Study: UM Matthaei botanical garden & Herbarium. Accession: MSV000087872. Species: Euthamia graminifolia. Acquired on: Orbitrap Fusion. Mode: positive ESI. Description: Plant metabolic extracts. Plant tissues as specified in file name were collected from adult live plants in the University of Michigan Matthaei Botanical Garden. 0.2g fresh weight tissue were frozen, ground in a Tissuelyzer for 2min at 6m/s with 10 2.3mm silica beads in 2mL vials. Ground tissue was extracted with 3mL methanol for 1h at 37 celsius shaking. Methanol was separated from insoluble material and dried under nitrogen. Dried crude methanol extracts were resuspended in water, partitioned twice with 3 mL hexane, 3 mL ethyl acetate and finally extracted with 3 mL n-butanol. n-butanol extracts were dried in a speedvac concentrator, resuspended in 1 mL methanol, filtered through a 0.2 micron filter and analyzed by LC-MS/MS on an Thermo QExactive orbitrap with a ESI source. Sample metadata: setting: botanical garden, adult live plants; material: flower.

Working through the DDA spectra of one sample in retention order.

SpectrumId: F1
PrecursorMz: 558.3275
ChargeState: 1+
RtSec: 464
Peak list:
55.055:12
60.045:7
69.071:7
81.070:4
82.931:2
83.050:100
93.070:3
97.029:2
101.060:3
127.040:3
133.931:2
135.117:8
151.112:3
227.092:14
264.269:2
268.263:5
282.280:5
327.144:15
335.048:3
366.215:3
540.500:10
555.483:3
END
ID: Ion C28H48NO10+, likely [M+NH4]+ of C28H44O10; structure open. Likely class: Saccharolipids. (p = 0.96).
Assigned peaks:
55.055 C4H7+
69.071 C5H9+
83.050 C5H7O+
135.117 C10H15+
227.092 C11H15O5+
268.263 C17H34NO+
282.280 C18H36NO+
327.144 C16H23O7+

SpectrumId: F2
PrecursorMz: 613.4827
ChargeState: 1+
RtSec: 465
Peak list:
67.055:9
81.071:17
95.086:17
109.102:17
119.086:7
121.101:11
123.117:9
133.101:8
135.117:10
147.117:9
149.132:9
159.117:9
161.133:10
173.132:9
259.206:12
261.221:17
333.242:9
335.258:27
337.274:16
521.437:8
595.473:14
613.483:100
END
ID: The ion is C39H65O5+. Likely class: Glycerolipids. (p = 1.00).
Assigned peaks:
67.055 C5H7+
81.071 C6H9+
95.086 C7H11+
109.102 C8H13+
119.086 C9H11+
121.101 C9H13+
123.117 C9H15+
133.101 C10H13+
135.117 C10H15+
147.117 C11H15+
149.132 C11H17+
159.117 C12H15+
161.133 C12H17+
173.132 C13H17+
259.206 C18H27O+
261.221 C18H29O+
333.242 C21H33O3+
335.258 C21H35O3+
337.274 C21H37O3+
521.437 C36H57O2+ (loss of C3H8O3)
595.473 C39H63O4+ (loss of H2O)
613.483 C39H65O5+ precursor

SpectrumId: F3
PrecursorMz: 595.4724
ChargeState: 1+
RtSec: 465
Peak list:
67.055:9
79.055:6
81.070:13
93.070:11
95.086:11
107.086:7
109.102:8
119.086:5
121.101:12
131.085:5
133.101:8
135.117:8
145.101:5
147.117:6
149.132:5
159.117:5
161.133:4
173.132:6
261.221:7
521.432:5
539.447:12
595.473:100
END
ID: The ion is C39H63O4+. (p = 1.00).
Assigned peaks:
67.055 C5H7+
79.055 C6H7+
81.070 C6H9+
93.070 C7H9+
95.086 C7H11+
107.086 C8H11+
109.102 C8H13+
119.086 C9H11+
121.101 C9H13+
131.085 C10H11+
133.101 C10H13+
135.117 C10H15+
145.101 C11H13+
147.117 C11H15+
149.132 C11H17+
159.117 C12H15+
161.133 C12H17+
173.132 C13H17+
261.221 C18H29O+
539.447 C36H59O3+ (loss of C3H4O)
595.473 C39H63O4+ precursor

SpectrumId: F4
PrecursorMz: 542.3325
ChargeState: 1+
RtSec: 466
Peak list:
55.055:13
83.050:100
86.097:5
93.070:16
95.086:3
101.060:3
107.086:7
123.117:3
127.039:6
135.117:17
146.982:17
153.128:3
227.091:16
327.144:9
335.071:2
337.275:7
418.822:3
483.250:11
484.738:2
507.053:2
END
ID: Ion C28H48NO9+, likely [M+NH4]+ of C28H44O9; structure open. (p = 0.95).
Assigned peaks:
55.055 C4H7+
83.050 C5H7O+
93.070 C7H9+
107.086 C8H11+
127.039 C6H7O3+
135.117 C10H15+
227.091 C11H15O5+
327.144 C16H23O7+
337.275 C21H37O3+

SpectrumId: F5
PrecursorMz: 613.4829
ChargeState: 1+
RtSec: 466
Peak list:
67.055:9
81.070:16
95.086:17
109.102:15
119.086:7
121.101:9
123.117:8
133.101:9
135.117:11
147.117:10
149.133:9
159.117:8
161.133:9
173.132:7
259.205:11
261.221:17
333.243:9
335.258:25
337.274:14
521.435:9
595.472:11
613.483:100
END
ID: The ion is C39H65O5+. (p = 1.00).
Assigned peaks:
67.055 C5H7+
81.070 C6H9+
95.086 C7H11+
109.102 C8H13+
119.086 C9H11+
121.101 C9H13+
123.117 C9H15+
133.101 C10H13+
135.117 C10H15+
147.117 C11H15+
149.133 C11H17+
159.117 C12H15+
161.133 C12H17+
173.132 C13H17+
259.205 C18H27O+
261.221 C18H29O+
333.243 C21H33O3+
335.258 C21H35O3+
337.274 C21H37O3+
521.435 C36H57O2+ (loss of C3H8O3)
595.472 C39H63O4+ (loss of H2O)
613.483 C39H65O5+ precursor

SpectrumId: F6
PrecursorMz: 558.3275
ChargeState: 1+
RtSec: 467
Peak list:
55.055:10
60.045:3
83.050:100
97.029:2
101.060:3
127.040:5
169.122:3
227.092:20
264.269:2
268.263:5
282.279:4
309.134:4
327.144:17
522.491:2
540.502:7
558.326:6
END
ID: Ion C28H48NO10+, likely [M+NH4]+ of C28H44O10; structure open. Likely class: Saccharolipids. (p = 0.95).
Assigned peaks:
55.055 C4H7+
83.050 C5H7O+
127.040 C6H7O3+
227.092 C11H15O5+
268.263 C17H34NO+
309.134 C16H21O6+
327.144 C16H23O7+
558.326 C28H48NO10+ precursor

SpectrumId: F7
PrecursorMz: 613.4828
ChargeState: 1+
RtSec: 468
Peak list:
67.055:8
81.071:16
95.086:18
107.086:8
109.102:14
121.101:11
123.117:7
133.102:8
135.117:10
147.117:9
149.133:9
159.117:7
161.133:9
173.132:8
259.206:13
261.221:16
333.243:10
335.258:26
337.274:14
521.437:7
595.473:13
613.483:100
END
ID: The ion is C39H65O5+. Likely class: Glycerolipids. (p = 1.00).
Assigned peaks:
67.055 C5H7+
81.071 C6H9+
95.086 C7H11+
107.086 C8H11+
109.102 C8H13+
121.101 C9H13+
123.117 C9H15+
133.102 C10H13+
135.117 C10H15+
147.117 C11H15+
149.133 C11H17+
159.117 C12H15+
161.133 C12H17+
173.132 C13H17+
259.206 C18H27O+
261.221 C18H29O+
333.243 C21H33O3+
335.258 C21H35O3+
337.274 C21H37O3+
521.437 C36H57O2+ (loss of C3H8O3)
595.473 C39H63O4+ (loss of H2O)
613.483 C39H65O5+ precursor

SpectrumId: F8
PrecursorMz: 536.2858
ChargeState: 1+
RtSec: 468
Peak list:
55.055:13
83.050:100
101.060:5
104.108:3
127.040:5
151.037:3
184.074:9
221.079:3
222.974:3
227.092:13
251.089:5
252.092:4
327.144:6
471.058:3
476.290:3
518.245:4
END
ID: Ion C28H42NO9+, likely [M+NH4]+ of C28H38O9; structure open. (p = 0.93).
Assigned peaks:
55.055 C4H7+
83.050 C5H7O+
101.060 C5H9O2+
127.040 C6H7O3+
227.092 C11H15O5+
327.144 C16H23O7+

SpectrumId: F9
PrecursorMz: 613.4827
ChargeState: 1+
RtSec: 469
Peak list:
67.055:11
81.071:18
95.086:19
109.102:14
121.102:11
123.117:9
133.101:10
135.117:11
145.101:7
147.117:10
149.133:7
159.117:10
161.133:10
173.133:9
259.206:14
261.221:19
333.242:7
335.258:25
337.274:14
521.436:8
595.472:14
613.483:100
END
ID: The ion is C39H65O5+. (p = 1.00).
Assigned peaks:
67.055 C5H7+
81.071 C6H9+
95.086 C7H11+
109.102 C8H13+
121.102 C9H13+
123.117 C9H15+
133.101 C10H13+
135.117 C10H15+
145.101 C11H13+
147.117 C11H15+
149.133 C11H17+
159.117 C12H15+
161.133 C12H17+
173.133 C13H17+
259.206 C18H27O+
261.221 C18H29O+
333.242 C21H33O3+
335.258 C21H35O3+
337.274 C21H37O3+
521.436 C36H57O2+ (loss of C3H8O3)
595.472 C39H63O4+ (loss of H2O)
613.483 C39H65O5+ precursor

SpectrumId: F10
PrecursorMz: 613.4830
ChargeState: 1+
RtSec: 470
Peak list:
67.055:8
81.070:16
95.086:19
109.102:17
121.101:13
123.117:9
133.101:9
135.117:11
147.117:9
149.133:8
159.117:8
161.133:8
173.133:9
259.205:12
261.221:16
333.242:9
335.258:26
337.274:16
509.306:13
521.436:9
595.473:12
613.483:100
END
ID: The ion is C39H65O5+. (p = 1.00).
Assigned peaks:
67.055 C5H7+
81.070 C6H9+
95.086 C7H11+
109.102 C8H13+
121.101 C9H13+
123.117 C9H15+
133.101 C10H13+
135.117 C10H15+
147.117 C11H15+
149.133 C11H17+
159.117 C12H15+
161.133 C12H17+
173.133 C13H17+
259.205 C18H27O+
261.221 C18H29O+
333.242 C21H33O3+
335.258 C21H35O3+
337.274 C21H37O3+
521.436 C36H57O2+ (loss of C3H8O3)
595.473 C39H63O4+ (loss of H2O)
613.483 C39H65O5+ precursor

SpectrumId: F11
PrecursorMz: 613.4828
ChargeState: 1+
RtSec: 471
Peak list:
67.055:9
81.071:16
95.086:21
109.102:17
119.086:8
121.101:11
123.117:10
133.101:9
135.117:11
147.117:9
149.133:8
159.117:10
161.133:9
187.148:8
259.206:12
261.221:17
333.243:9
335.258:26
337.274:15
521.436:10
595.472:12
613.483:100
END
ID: Ion C39H65O5+, likely [M+H]+ of C39H64O5; structure open. (p = 0.98).
Assigned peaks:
67.055 C5H7+
81.071 C6H9+
95.086 C7H11+
109.102 C8H13+
119.086 C9H11+
121.101 C9H13+
123.117 C9H15+
133.101 C10H13+
135.117 C10H15+
147.117 C11H15+
149.133 C11H17+
159.117 C12H15+
161.133 C12H17+
187.148 C14H19+
259.206 C18H27O+
261.221 C18H29O+
333.243 C21H33O3+
335.258 C21H35O3+
337.274 C21H37O3+
521.436 C36H57O2+ (loss of C3H8O3)
595.472 C39H63O4+ (loss of H2O)
613.483 C39H65O5+ precursor

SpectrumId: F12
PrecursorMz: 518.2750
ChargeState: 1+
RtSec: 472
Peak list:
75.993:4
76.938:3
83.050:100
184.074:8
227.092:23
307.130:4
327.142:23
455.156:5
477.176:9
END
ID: The ion is C28H40NO8+. Another ion of the same compound would help confirm this. (p = 0.93).
Assigned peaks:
83.050 C5H7O+
227.092 C11H15O5+

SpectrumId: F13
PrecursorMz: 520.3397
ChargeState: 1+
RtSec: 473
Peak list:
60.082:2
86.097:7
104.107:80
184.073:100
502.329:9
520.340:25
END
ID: LPC 18:2, C26H50NO7P, [M+H]+; lysophosphatidylcholine by its class-specific fragments.
Assigned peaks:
86.097 C5H12N+
104.107 C5H14NO+
184.073 C5H15NO4P+
502.329 C26H49NO6P+ (loss of H2O)
520.340 C26H51NO7P+ precursor

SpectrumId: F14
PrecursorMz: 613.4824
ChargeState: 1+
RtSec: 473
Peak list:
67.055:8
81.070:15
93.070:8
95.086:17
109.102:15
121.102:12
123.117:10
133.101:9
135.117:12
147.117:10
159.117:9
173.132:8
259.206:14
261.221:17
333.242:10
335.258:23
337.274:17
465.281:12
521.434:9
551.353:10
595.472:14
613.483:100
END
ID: Ion C39H65O5+, likely [M+H]+ of C39H64O5; structure open. (p = 0.97).
Assigned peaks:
67.055 C5H7+
81.070 C6H9+
93.070 C7H9+
95.086 C7H11+
109.102 C8H13+
121.102 C9H13+
123.117 C9H15+
133.101 C10H13+
135.117 C10H15+
147.117 C11H15+
159.117 C12H15+
173.132 C13H17+
259.206 C18H27O+
261.221 C18H29O+
333.242 C21H33O3+
335.258 C21H35O3+
337.274 C21H37O3+
521.434 C36H57O2+ (loss of C3H8O3)
595.472 C39H63O4+ (loss of H2O)
613.483 C39H65O5+ precursor

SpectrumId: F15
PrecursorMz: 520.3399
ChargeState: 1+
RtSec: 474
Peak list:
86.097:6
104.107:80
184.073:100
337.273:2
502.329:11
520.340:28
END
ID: Level 3: LPC 18:2 | C26H50NO7P | [M+H]+.
Assigned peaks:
86.097 C5H12N+
104.107 C5H14NO+
184.073 C5H15NO4P+
502.329 C26H49NO6P+ (loss of H2O)
520.340 C26H51NO7P+ precursor

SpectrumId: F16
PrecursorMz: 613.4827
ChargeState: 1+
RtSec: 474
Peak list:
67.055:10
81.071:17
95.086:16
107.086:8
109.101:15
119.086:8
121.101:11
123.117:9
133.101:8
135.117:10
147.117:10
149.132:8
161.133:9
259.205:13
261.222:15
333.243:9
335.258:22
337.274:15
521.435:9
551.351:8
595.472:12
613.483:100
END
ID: Ion C39H65O5+, likely [M+H]+ of C39H64O5; structure open. (p = 0.98).
Assigned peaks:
67.055 C5H7+
81.071 C6H9+
95.086 C7H11+
107.086 C8H11+
109.101 C8H13+
119.086 C9H11+
121.101 C9H13+
123.117 C9H15+
133.101 C10H13+
135.117 C10H15+
147.117 C11H15+
149.132 C11H17+
161.133 C12H17+
259.205 C18H27O+
261.222 C18H29O+
333.243 C21H33O3+
335.258 C21H35O3+
337.274 C21H37O3+
521.435 C36H57O2+ (loss of C3H8O3)
595.472 C39H63O4+ (loss of H2O)
613.483 C39H65O5+ precursor

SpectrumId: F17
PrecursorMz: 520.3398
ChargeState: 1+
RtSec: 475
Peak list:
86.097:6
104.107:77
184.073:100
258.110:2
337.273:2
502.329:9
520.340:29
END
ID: [M+H]+ of LPC 18:2, C26H50NO7P (rule-based lipid annotation).
Assigned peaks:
86.097 C5H12N+
104.107 C5H14NO+
184.073 C5H15NO4P+
502.329 C26H49NO6P+ (loss of H2O)
520.340 C26H51NO7P+ precursor

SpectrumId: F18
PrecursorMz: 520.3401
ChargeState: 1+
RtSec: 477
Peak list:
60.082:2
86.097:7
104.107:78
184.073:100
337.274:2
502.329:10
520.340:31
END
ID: LPC 18:2, C26H50NO7P, [M+H]+; lysophosphatidylcholine by its class-specific fragments.
Assigned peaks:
86.097 C5H12N+
104.107 C5H14NO+
184.073 C5H15NO4P+
502.329 C26H49NO6P+ (loss of H2O)
520.340 C26H51NO7P+ precursor

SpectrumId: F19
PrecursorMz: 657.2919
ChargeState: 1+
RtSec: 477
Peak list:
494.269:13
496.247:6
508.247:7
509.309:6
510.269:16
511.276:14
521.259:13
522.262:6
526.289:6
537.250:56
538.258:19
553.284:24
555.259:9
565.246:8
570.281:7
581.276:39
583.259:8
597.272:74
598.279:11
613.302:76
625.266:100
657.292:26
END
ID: Ion C36H41N4O8+, likely [M+H]+ of C36H40N4O8; structure open. Likely class: Tetrapyrroles and derivatives. (p = 0.93).
Assigned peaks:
494.269 C33H36NO3+
553.284 C35H39NO5+•
565.246 C33H33N4O5+ (loss of C3H8O3)
581.276 C34H37N4O5+ (loss of C2H4O3)
597.272 C34H37N4O6+ (loss of C2H4O2)
613.302 C35H41N4O6+ (loss of CO2)
625.266 C35H37N4O7+ (loss of CH4O)
657.292 C36H41N4O8+ precursor

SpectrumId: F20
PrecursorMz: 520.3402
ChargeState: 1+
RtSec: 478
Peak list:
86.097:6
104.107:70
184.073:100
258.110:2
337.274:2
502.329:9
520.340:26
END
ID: Lipid: LPC 18:2 (C26H50NO7P, [M+H]+).
Assigned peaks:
86.097 C5H12N+
104.107 C5H14NO+
184.073 C5H15NO4P+
502.329 C26H49NO6P+ (loss of H2O)
520.340 C26H51NO7P+ precursor

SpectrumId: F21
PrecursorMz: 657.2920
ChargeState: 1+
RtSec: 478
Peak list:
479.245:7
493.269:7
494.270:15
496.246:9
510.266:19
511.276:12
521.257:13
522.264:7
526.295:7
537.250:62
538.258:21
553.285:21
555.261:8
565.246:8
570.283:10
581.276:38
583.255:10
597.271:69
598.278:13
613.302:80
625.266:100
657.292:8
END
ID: Ion C36H41N4O8+, likely [M+H]+ of C36H40N4O8; structure open. Likely class: Tetrapyrroles and derivatives. (p = 0.93).
Assigned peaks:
493.269 C29H37N2O5+
494.270 C33H36NO3+
510.266 C33H36NO4+
522.264 C34H36NO4+
553.285 C35H39NO5+•
555.261 C32H35N4O5+
565.246 C33H33N4O5+ (loss of C3H8O3)
581.276 C34H37N4O5+ (loss of C2H4O3)
583.255 C33H35N4O6+ (loss of C3H6O2)
597.271 C34H37N4O6+ (loss of C2H4O2)
613.302 C35H41N4O6+ (loss of CO2)
625.266 C35H37N4O7+ (loss of CH4O)
657.292 C36H41N4O8+ precursor

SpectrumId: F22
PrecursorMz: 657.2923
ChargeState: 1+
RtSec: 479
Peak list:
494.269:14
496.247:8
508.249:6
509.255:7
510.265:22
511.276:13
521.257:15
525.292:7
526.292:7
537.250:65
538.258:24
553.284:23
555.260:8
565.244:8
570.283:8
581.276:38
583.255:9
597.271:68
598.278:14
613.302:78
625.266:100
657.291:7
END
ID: Ion C36H41N4O8+, likely [M+H]+ of C36H40N4O8; structure open. Likely class: Tetrapyrroles and derivatives. (p = 0.93).
Assigned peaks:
494.269 C33H36NO3+
508.249 C33H34NO4+
510.265 C33H36NO4+
553.284 C35H39NO5+•
555.260 C32H35N4O5+
565.244 C33H33N4O5+ (loss of C3H8O3)
581.276 C34H37N4O5+ (loss of C2H4O3)
583.255 C33H35N4O6+ (loss of C3H6O2)
597.271 C34H37N4O6+ (loss of C2H4O2)
598.278 C34H38N4O6+•
613.302 C35H41N4O6+ (loss of CO2)
625.266 C35H37N4O7+ (loss of CH4O)
657.291 C36H41N4O8+ precursor

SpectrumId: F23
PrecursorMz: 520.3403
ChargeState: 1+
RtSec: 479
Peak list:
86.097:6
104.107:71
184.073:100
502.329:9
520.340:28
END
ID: Fragments are those of a lysophosphatidylcholine. Mass fits LPC 18:2, C26H50NO7P, as [M+H]+.
Assigned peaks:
86.097 C5H12N+
104.107 C5H14NO+
184.073 C5H15NO4P+
502.329 C26H49NO6P+ (loss of H2O)
520.340 C26H51NO7P+ precursor

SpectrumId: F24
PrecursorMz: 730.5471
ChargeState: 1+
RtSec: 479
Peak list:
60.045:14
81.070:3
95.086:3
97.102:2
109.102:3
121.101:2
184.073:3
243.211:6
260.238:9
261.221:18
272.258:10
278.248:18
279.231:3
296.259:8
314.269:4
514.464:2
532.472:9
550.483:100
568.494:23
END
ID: Ion C40H76NO10+, likely [M+H]+ of C40H75NO10; structure open. (p = 0.93).
Assigned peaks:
60.045 C2H6NO+
243.211 C18H27+
260.238 C18H30N+
261.221 C18H29O+
272.258 C16H34NO2+
278.248 C18H32NO+
296.259 C18H34NO2+
532.472 C34H62NO3+
550.483 C34H64NO4+
568.494 C34H66NO5+

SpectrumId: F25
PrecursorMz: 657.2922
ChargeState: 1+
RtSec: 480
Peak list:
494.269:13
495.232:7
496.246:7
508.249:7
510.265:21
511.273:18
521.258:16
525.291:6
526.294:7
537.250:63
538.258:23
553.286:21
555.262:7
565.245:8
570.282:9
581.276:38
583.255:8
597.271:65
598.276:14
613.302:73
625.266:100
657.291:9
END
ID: Ion C36H41N4O8+, likely [M+H]+ of C36H40N4O8; structure open. (p = 0.93).
Assigned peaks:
494.269 C33H36NO3+
508.249 C33H34NO4+
510.265 C33H36NO4+
521.258 C34H35NO4+•
555.262 C32H35N4O5+
565.245 C33H33N4O5+ (loss of C3H8O3)
581.276 C34H37N4O5+ (loss of C2H4O3)
583.255 C33H35N4O6+ (loss of C3H6O2)
597.271 C34H37N4O6+ (loss of C2H4O2)
613.302 C35H41N4O6+ (loss of CO2)
625.266 C35H37N4O7+ (loss of CH4O)
657.291 C36H41N4O8+ precursor
